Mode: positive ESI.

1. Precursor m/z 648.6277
251.0448 (15), 253.2704 (21), 264.2657 (100, C18H34N+), 282.2764 (69, C18H36NO+), 285.2416 (17, C17H33O3+), 313.2727 (18, C19H37O3+), 335.2220 (23), 335.2524 (15), 391.2428 (15), 645.4700 (17)
Identity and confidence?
Cer 18:1;O2/24:1, C42H81NO3, [M+H]+; ceramide by its class-specific fragments. Elutes at 10.7 min.

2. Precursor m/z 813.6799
184.0707 (100), 185.0705 (8), 207.9958 (14), 628.5389 (9, C37H75NO4P+), 633.5837 (7), 673.6317 (9), 751.5273 (6), 809.5785 (15), 810.5898 (7), 811.5931 (9)
What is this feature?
sphingomyelin; SM 42:2;O2; C47H93N2O6P; [M+H]+. Elutes at 10.5 min.

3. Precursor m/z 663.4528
383.1392 (10, C22H24O4P+), 439.2015 (36, C26H32O4P+), 495.2633 (100, C30H40O4P+), 496.2686 (33), 551.3260 (67, C34H48O4P+), 552.3351 (28), 607.3916 (20, C38H56O4P+ loss of C4H8), 608.3905 (10), 609.3908 (7), 663.4479 (14, C42H64O4P+ (precursor))
Which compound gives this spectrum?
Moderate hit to Tris(2,4-di-tert-butylphenyl)phosphate, CC(C)(C)c1cc(C(C)(C)C)ccc1OP(=O)(Oc1ccc(C(C)(C)C)cc1C(C)(C)C)Oc1ccc(C(C)(C)C)cc1C(C)(C)C; C42H63O4P as [M+H]+. The formula is firmer than the structure. Elutes at 13.1 min.

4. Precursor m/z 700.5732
124.9927 (13), 184.0694 (100), 185.0721 (18), 252.2630 (11), 264.2651 (79), 265.2702 (15), 364.2600 (11), 502.4935 (21, C34H64NO+), 520.4993 (18), 521.5149 (10)
Best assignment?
Lipid: HexCer 18:1;O2/16:0 (C40H77NO8, [M+H]+). Elutes at 10.9 min.

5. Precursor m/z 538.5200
123.1172 (6, C9H15+), 252.2664 (24, C17H34N+), 264.2677 (100, C18H34N+), 265.2693 (28), 282.2766 (42, C18H36NO+), 283.2794 (9), 284.2880 (10), 520.5115 (8, C34H66NO2+ loss of H2O), 536.4838 (6), 536.5794 (43)
Annotation?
ceramide; Cer 18:1;O2/16:0; C34H67NO3; [M+H]+. Elutes at 12.6 min.

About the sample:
Study organism: Homo sapiens
Acquired on: maXis
Preparation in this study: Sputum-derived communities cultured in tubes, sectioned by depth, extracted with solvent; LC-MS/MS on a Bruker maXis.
Material: sputum culture section
Data set: 3D WinCF Tubes
Accession: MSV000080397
